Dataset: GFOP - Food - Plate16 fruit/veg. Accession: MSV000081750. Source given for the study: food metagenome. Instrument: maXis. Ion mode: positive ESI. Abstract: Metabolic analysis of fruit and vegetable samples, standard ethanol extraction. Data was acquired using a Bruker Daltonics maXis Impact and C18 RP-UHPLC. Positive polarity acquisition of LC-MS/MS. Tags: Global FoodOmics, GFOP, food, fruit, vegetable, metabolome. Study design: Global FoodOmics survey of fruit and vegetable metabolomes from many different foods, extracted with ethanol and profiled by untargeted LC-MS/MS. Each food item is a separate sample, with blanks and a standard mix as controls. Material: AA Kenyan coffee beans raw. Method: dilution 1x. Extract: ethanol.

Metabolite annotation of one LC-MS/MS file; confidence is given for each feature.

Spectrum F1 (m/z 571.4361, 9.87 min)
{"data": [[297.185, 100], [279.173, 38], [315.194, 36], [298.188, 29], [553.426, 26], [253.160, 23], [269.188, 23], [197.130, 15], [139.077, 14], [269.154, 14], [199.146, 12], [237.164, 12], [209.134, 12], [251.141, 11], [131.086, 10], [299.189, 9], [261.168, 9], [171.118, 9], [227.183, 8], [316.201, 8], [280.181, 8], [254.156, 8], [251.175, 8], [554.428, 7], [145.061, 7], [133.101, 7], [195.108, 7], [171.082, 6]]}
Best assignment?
Ion formula C36H59O5+; adduct and structure open. (p = 0.98).
Assigned peaks: 131.086 = C10H11+; 133.101 = C10H13+; 171.082 = C12H11O+; 237.164 = C18H21+; 253.160 = C18H21O+; 269.154 = C18H21O2+; 279.173 = C20H23O+; 297.185 = C20H25O2+; 553.426 = C36H57O4+

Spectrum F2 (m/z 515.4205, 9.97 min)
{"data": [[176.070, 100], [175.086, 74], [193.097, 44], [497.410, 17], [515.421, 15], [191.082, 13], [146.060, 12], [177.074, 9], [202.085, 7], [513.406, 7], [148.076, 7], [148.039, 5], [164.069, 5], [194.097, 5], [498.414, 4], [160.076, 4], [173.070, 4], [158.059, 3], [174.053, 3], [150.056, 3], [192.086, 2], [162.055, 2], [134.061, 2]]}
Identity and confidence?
C32H55N2O3+; most likely C32H54N2O3 as [M+H]+. No structure assigned. (p = 0.99).
Structure candidates for C32H54N2O3 [M+H]+, most likely first: CCCCCCCCCCCCCCCCCCCCCC(=O)NCCc1c[nH]c2ccc(O)c(O)c12 (in silico) (0.09); CCCCCCCCCCCCCCCCCCCCCC(=O)NCCc1c[nH]c2cc(O)c(O)cc12 (in silico) (0.04); CCCCCCCCCCCCCCCCCCCCCC(=O)NCCC1C(=O)Nc2ccc(O)cc21 (in silico) (0.03); CCCCCCCCCCCCCCCCCCCCCC(=O)NCCc1c[nH]c2c(O)cc(O)cc12 (in silico) (0.03); none of these (0.81)
Assigned peaks: 146.060 = C9H8NO+; 148.039 = C8H6NO2+; 148.076 = C9H10NO+; 175.086 = C10H11N2O+; 176.070 = C10H10NO2+; 191.082 = C10H11N2O2+; 193.097 = C10H13N2O2+; 497.410 = C32H53N2O2+; 515.421 = C32H55N2O3+ (precursor)

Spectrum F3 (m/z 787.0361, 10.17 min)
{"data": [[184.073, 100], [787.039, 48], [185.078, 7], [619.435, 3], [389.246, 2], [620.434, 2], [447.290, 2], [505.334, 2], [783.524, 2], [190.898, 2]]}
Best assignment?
Not annotated.

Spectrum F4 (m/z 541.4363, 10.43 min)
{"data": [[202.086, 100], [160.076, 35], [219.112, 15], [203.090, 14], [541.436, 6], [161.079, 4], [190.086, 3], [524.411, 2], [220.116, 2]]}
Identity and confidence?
Ion formula C34H57N2O3+; adduct and structure open. (p = 1.00).
Assigned peaks: 160.076 = C10H10NO+; 202.086 = C12H12NO2+; 219.112 = C12H15N2O2+; 541.436 = C34H57N2O3+ (precursor)

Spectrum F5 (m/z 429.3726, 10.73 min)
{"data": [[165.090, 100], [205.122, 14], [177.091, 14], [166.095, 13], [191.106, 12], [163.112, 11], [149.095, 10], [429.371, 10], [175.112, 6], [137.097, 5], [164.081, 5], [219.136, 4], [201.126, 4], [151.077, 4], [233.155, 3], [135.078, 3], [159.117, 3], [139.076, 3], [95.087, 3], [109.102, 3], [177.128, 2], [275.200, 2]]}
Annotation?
Ion formula C29H49O2+; adduct and structure open. (p = 0.98).
Structure candidates for C29H48O2 [M+H]+, most likely first: Cc1c(C)c2c(c(C)c1O)CCC(C)(C=CCC(C)CCCC(C)CCCC(C)C)O2 (0.26); none of these (0.74)
Assigned peaks: 137.097 = C9H13O+; 149.095 = C10H13O+; 163.112 = C11H15O+; 165.090 = C10H13O2+; 175.112 = C12H15O+; 177.091 = C11H13O2+; 205.122 = C13H17O2+; 429.371 = C29H49O2+ (precursor)

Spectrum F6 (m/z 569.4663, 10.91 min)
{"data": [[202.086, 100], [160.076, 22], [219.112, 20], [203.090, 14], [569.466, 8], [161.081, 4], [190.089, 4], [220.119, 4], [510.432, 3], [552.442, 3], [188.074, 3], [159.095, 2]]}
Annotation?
Ion formula C36H61N2O3+; adduct and structure open. (p = 0.90).
Assigned peaks: 160.076 = C10H10NO+; 202.086 = C12H12NO2+; 219.112 = C12H15N2O2+; 569.466 = C36H61N2O3+ (precursor)

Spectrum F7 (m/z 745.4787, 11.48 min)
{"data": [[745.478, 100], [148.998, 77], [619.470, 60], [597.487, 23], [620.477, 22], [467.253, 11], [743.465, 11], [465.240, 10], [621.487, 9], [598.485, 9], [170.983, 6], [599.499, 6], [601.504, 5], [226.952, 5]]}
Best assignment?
C41H71NaO8P+; most likely C41H71O8P as [M+Na]+. No structure assigned. (p = 0.94).
Structure candidates for C41H71O8P [M+Na]+, most likely first: CCC=CCC=CCC=CCCCCCCCC(=O)OC(COC(=O)CCCCCCCC=CCC=CCCCCC)COP(=O)(O)OCC (0.30); none of these (0.70)
Assigned peaks: 148.998 = C2H7NaO4P+; 170.983 = C4H5NaO4P+; 465.240 = C25H38O6P+; 467.253 = C23H41NaO6P+; 599.499 = C37H68NaO4+; 621.487 = C39H66NaO4+; 745.478 = C41H71NaO8P+ (precursor)
